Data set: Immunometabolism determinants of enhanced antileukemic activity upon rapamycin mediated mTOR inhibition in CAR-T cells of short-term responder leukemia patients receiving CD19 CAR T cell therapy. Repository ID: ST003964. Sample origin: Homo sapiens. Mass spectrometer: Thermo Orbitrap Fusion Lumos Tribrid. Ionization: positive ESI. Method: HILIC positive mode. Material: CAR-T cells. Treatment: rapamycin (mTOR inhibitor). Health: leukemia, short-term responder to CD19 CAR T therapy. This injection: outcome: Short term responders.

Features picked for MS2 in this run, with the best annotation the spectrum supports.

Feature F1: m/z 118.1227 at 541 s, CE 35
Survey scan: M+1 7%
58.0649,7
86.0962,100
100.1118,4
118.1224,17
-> Ion formula C6H16NO+; adduct and structure open.
Annotated peaks: 58.0649 C3H8N+ (loss of C3H8O) | 86.0962 C5H12N+ (loss of CH4O) | 118.1224 C6H16NO+ (precursor)

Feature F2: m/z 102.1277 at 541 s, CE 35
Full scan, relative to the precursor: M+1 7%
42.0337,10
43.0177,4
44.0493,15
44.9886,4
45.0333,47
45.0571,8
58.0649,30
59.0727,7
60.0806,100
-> Ion formula C6H16N+; adduct and structure open.
Annotated peaks: 44.0493 C2H6N+ (loss of C4H10) | 58.0649 C3H8N+ (loss of C3H8) | 60.0806 C3H10N+ (loss of C3H6)

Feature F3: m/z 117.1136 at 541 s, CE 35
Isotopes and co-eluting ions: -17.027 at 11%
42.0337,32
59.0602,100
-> Ion formula C4H13N4+; adduct and structure open.
Annotated peaks: 42.0337 C2H4N+ (loss of C2H9N3) | 59.0602 C2H7N2+ (loss of C2H6N2)

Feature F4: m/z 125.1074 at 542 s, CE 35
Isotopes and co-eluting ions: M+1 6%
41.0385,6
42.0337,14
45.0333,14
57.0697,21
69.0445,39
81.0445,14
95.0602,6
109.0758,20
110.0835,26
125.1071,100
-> Ion formula C7H13N2+; adduct and structure open.
Annotated peaks: 41.0385 C3H5+ (loss of C4H8N2) | 42.0337 C2H4N+ (loss of C5H9N) | 57.0697 C4H9+ (loss of C3H4N2) | 69.0445 C3H5N2+ (loss of C4H8) | 81.0445 C4H5N2+ (loss of C3H8) | 95.0602 C5H7N2+ (loss of C2H6) | 109.0758 C6H9N2+ (loss of CH4) | 125.1071 C7H13N2+ (precursor)

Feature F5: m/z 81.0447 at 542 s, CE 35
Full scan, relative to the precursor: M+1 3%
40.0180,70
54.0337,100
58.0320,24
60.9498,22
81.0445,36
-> Ion formula C4H5N2+; adduct and structure open.
Annotated peaks: 40.0180 C2H2N+ (loss of C2H3N) | 54.0337 C3H4N+ (loss of HCN) | 81.0445 C4H5N2+ (precursor)

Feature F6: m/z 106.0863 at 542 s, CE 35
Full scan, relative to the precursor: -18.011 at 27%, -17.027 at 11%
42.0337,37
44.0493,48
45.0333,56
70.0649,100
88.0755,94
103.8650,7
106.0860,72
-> [M+H]+, C4H11NO2, OCCNCCO, Diethanolamine [level 2] No standard was run, so an isomer is possible.
Annotated peaks: 42.0337 C2H4N+ (loss of C2H8O2) | 44.0493 C2H6N+ (loss of C2H6O2) | 45.0333 C2H5O+ (loss of C2H7NO) | 70.0649 C4H8N+ (loss of 2 H2O) | 88.0755 C4H10NO+ (loss of H2O) | 106.0860 C4H12NO2+ (precursor)

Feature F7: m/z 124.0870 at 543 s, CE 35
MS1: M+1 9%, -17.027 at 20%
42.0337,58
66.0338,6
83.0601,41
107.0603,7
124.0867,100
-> Ion formula C6H10N3+; adduct and structure open.
Annotated peaks: 42.0337 C2H4N+ (loss of C4H6N2) | 66.0338 C4H4N+ (loss of C2H6N2) | 83.0601 C4H7N2+ (loss of C2H3N) | 107.0603 C6H7N2+ (loss of NH3) | 124.0867 C6H10N3+ (precursor)

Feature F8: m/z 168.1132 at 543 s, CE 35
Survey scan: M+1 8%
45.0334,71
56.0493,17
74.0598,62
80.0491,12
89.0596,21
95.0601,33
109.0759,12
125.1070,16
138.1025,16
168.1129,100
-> Ion formula C8H14N3O+; adduct and structure open.
Annotated peaks: 45.0334 C2H5O+ | 56.0493 C3H6N+ | 74.0598 C3H8NO+ (loss of C5H6N2) | 80.0491 C5H6N+ (loss of C3H8N2O) | 95.0601 C5H7N2+ (loss of C3H7NO) | 109.0759 C6H9N2+ (loss of C2H5NO) | 125.1070 C7H13N2+ (loss of HNCO) | 138.1025 C7H12N3+ (loss of CH2O) | 168.1129 C8H14N3O+ (precursor)

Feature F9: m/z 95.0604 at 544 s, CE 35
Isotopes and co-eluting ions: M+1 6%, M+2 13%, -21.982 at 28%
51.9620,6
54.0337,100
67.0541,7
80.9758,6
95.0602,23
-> Ion formula C5H7N2+; adduct and structure open.
Annotated peaks: 54.0337 C3H4N+ (loss of C2H3N) | 95.0602 C5H7N2+ (precursor)

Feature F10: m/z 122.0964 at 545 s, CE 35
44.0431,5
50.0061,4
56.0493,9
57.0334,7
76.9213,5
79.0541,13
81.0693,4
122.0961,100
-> Ion formula C8H12N+; adduct and structure open.
Annotated peaks: 56.0493 C3H6N+ (loss of C5H6) | 79.0541 C6H7+ (loss of C2H5N) | 81.0693 C6H9+ (loss of C2H3N) | 122.0961 C8H12N+ (precursor)

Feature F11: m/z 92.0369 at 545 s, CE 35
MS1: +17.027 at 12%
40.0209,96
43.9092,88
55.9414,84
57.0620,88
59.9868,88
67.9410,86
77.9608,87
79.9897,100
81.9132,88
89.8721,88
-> No annotation.

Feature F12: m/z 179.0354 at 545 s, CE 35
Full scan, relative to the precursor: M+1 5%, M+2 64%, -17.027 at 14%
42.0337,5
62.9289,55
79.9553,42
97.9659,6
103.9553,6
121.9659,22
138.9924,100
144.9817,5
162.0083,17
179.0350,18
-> Unknown.

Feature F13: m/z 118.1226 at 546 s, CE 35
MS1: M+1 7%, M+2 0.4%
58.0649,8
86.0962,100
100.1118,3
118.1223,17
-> Ion formula C6H16NO+; adduct and structure open.
Annotated peaks: 58.0649 C3H8N+ (loss of C3H8O) | 86.0962 C5H12N+ (loss of CH4O) | 118.1223 C6H16NO+ (precursor)

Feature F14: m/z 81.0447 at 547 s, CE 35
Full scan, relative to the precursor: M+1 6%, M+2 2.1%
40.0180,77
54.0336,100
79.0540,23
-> Ion formula C4H5N2+; adduct and structure open.
Annotated peaks: 40.0180 C2H2N+ (loss of C2H3N) | 54.0336 C3H4N+ (loss of HCN)

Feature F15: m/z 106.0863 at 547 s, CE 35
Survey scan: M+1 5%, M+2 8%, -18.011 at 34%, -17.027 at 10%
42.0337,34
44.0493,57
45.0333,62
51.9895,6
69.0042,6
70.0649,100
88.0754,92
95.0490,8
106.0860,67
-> [M+H]+, C4H11NO2, C(CO)NCCO, Diethanolamine [level 2].
Annotated peaks: 42.0337 C2H4N+ (loss of C2H8O2) | 44.0493 C2H6N+ (loss of C2H6O2) | 45.0333 C2H5O+ (loss of C2H7NO) | 70.0649 C4H8N+ (loss of 2 H2O) | 88.0754 C4H10NO+ (loss of H2O) | 106.0860 C4H12NO2+ (precursor)

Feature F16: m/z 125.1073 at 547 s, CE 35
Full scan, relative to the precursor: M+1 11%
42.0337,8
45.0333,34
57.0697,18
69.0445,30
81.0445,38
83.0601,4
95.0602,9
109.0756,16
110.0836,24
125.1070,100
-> Ion formula C7H13N2+; adduct and structure open.
Annotated peaks: 42.0337 C2H4N+ (loss of C5H9N) | 57.0697 C4H9+ (loss of C3H4N2) | 69.0445 C3H5N2+ (loss of C4H8) | 81.0445 C4H5N2+ (loss of C3H8) | 83.0601 C4H7N2+ (loss of C3H6) | 95.0602 C5H7N2+ (loss of C2H6) | 109.0756 C6H9N2+ (loss of CH4) | 125.1070 C7H13N2+ (precursor)

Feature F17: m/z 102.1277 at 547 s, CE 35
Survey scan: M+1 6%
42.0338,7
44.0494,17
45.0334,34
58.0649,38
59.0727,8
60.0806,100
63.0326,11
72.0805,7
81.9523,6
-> Ion formula C6H16N+; adduct and structure open.
Annotated peaks: 44.0494 C2H6N+ (loss of C4H10) | 58.0649 C3H8N+ (loss of C3H8) | 60.0806 C3H10N+ (loss of C3H6) | 72.0805 C4H10N+ (loss of C2H6)

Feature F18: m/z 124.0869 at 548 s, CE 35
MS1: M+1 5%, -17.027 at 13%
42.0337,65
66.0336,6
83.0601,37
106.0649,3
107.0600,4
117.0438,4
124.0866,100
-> Ion formula C6H10N3+; adduct and structure open.
Annotated peaks: 42.0337 C2H4N+ (loss of C4H6N2) | 66.0336 C4H4N+ (loss of C2H6N2) | 83.0601 C4H7N2+ (loss of C2H3N) | 107.0600 C6H7N2+ (loss of NH3) | 124.0866 C6H10N3+ (precursor)

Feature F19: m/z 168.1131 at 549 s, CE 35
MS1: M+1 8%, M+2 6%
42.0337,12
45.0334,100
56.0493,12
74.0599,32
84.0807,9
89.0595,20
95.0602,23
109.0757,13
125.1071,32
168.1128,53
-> Best ion formula, uncertain: C8H14N3O+.
Annotated peaks: 42.0337 C2H4N+ | 45.0334 C2H5O+ | 56.0493 C3H6N+ | 74.0599 C3H8NO+ (loss of C5H6N2) | 84.0807 C5H10N+ (loss of C3H4N2O) | 95.0602 C5H7N2+ (loss of C3H7NO) | 109.0757 C6H9N2+ (loss of C2H5NO) | 125.1071 C7H13N2+ (loss of HNCO) | 168.1128 C8H14N3O+ (precursor)

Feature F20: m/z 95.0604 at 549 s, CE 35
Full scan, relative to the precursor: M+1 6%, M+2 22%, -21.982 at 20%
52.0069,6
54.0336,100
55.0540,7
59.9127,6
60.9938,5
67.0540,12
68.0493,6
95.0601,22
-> Ion formula C5H7N2+; adduct and structure open.
Annotated peaks: 54.0336 C3H4N+ (loss of C2H3N) | 55.0540 C4H7+ (loss of CN2) | 68.0493 C4H6N+ (loss of HCN) | 95.0601 C5H7N2+ (precursor)

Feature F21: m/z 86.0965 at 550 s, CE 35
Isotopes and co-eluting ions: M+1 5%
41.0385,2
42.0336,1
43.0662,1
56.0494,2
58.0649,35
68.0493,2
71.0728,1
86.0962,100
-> Ion formula C5H12N+; adduct and structure open.
Annotated peaks: 41.0385 C3H5+ (loss of C2H7N) | 56.0494 C3H6N+ (loss of C2H6) | 58.0649 C3H8N+ (loss of C2H4) | 86.0962 C5H12N+ (precursor)

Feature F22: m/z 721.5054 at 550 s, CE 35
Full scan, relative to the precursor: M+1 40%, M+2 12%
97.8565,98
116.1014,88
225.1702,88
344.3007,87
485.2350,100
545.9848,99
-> Unassigned.

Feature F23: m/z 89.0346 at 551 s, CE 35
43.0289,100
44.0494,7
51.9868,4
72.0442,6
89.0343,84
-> C2H5N2O2+; most likely C2H4N2O2 as [M+H]+. No structure assigned. Likely class: Carboxylic acids and derivatives.

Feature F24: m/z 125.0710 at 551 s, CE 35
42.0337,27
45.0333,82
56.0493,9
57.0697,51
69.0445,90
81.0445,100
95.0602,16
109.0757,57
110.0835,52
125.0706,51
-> Ion formula C6H9N2O+; adduct and structure open.
Annotated peaks: 42.0337 C2H4N+ (loss of C4H5NO) | 45.0333 C2H5O+ (loss of C4H4N2) | 56.0493 C3H6N+ (loss of C3H3NO) | 57.0697 C4H9+ (loss of C2N2O) | 69.0445 C3H5N2+ (loss of C3H4O) | 81.0445 C4H5N2+ (loss of C2H4O) | 95.0602 C5H7N2+ (loss of CH2O) | 125.0706 C6H9N2O+ (precursor)
Structure candidates for C6H9N2O [M]+, most likely first: 2-pyrimidin-1-ium-1-ylethanol, OCC[n+]1cccnc1 (0.11) | OCC[n+]1ccncc1 (in silico) (0.07) | OCC[n+]1ccccn1 (in silico) (0.05) | not listed (0.77)

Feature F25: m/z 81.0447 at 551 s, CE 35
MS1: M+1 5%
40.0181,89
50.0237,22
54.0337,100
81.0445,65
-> Ion formula C4H5N2+; adduct and structure open.
Annotated peaks: 40.0181 C2H2N+ (loss of C2H3N) | 54.0337 C3H4N+ (loss of HCN) | 81.0445 C4H5N2+ (precursor)

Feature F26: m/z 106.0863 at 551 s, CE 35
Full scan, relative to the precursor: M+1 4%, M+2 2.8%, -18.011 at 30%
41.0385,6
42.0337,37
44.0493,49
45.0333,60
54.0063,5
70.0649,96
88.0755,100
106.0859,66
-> Level 2: Diethanolamine | C4H11NO2 | [M+H]+ | OCCNCCO.
Annotated peaks: 41.0385 C3H5+ (loss of CH7NO2) | 42.0337 C2H4N+ (loss of C2H8O2) | 44.0493 C2H6N+ (loss of C2H6O2) | 45.0333 C2H5O+ (loss of C2H7NO) | 70.0649 C4H8N+ (loss of 2 H2O) | 88.0755 C4H10NO+ (loss of H2O) | 106.0859 C4H12NO2+ (precursor)

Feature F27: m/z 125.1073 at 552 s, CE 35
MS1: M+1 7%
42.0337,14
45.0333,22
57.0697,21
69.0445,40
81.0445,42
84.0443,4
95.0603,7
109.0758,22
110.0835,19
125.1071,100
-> Ion formula C7H13N2+; adduct and structure open.
Annotated peaks: 42.0337 C2H4N+ (loss of C5H9N) | 57.0697 C4H9+ (loss of C3H4N2) | 69.0445 C3H5N2+ (loss of C4H8) | 81.0445 C4H5N2+ (loss of C3H8) | 95.0603 C5H7N2+ (loss of C2H6) | 109.0758 C6H9N2+ (loss of CH4) | 125.1071 C7H13N2+ (precursor)

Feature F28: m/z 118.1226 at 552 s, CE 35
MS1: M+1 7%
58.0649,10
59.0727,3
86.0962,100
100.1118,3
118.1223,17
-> Ion formula C6H16NO+; adduct and structure open.
Annotated peaks: 58.0649 C3H8N+ (loss of C3H8O) | 86.0962 C5H12N+ (loss of CH4O) | 118.1223 C6H16NO+ (precursor)

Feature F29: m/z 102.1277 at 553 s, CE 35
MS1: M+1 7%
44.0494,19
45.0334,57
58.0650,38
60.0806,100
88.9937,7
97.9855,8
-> Ion formula C6H16N+; adduct and structure open.
Annotated peaks: 44.0494 C2H6N+ (loss of C4H10) | 58.0650 C3H8N+ (loss of C3H8) | 60.0806 C3H10N+ (loss of C3H6)

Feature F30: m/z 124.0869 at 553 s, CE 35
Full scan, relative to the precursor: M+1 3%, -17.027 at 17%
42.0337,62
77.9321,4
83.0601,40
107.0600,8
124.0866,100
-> Ion formula C6H10N3+; adduct and structure open.
Annotated peaks: 42.0337 C2H4N+ (loss of C4H6N2) | 83.0601 C4H7N2+ (loss of C2H3N) | 107.0600 C6H7N2+ (loss of NH3) | 124.0866 C6H10N3+ (precursor)

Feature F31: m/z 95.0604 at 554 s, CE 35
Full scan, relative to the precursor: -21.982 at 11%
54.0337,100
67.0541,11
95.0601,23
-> Ion formula C5H7N2+; adduct and structure open.
Annotated peaks: 54.0337 C3H4N+ (loss of C2H3N) | 95.0601 C5H7N2+ (precursor)

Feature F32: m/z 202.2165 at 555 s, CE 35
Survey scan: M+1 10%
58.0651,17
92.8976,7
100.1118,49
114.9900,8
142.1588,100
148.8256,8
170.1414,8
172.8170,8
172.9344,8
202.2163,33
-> Ion formula C12H28NO+; adduct and structure open.
Annotated peaks: 58.0651 C3H8N+ | 100.1118 C6H14N+ | 142.1588 C9H20N+ (loss of C3H8O) | 202.2163 C12H28NO+ (precursor)

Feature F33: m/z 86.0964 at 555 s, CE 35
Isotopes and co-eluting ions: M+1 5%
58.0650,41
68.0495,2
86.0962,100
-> Ion formula C5H12N+; adduct and structure open. Possibly formed in the source.
Annotated peaks: 58.0650 C3H8N+ (loss of C2H4) | 86.0962 C5H12N+ (precursor)

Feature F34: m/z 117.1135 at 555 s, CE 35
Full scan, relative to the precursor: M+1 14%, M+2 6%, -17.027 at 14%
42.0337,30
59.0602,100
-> Ion formula C4H13N4+; adduct and structure open.
Annotated peaks: 42.0337 C2H4N+ (loss of C2H9N3) | 59.0602 C2H7N2+ (loss of C2H6N2)

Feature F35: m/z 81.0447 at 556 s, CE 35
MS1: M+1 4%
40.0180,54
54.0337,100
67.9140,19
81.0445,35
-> Ion formula C4H5N2+; adduct and structure open.
Annotated peaks: 40.0180 C2H2N+ (loss of C2H3N) | 54.0337 C3H4N+ (loss of HCN) | 81.0445 C4H5N2+ (precursor)

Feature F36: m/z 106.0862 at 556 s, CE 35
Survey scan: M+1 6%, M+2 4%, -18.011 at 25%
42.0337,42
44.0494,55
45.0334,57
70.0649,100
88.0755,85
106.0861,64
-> C4H11NO2, seen as [M+H]+. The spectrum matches Diethanolamine, OCCNCCO (MSI level 2).
Annotated peaks: 42.0337 C2H4N+ (loss of C2H8O2) | 44.0494 C2H6N+ (loss of C2H6O2) | 45.0334 C2H5O+ (loss of C2H7NO) | 70.0649 C4H8N+ (loss of 2 H2O) | 88.0755 C4H10NO+ (loss of H2O) | 106.0861 C4H12NO2+ (precursor)

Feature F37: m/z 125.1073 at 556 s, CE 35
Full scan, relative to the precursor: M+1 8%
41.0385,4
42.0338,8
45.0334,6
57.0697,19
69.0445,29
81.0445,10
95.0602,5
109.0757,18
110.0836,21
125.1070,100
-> Ion formula C7H13N2+; adduct and structure open.
Annotated peaks: 41.0385 C3H5+ (loss of C4H8N2) | 42.0338 C2H4N+ (loss of C5H9N) | 57.0697 C4H9+ (loss of C3H4N2) | 69.0445 C3H5N2+ (loss of C4H8) | 81.0445 C4H5N2+ (loss of C3H8) | 95.0602 C5H7N2+ (loss of C2H6) | 109.0757 C6H9N2+ (loss of CH4) | 125.1070 C7H13N2+ (precursor)

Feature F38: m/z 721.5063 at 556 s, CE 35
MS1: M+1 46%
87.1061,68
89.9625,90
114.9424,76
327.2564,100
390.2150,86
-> No annotation.
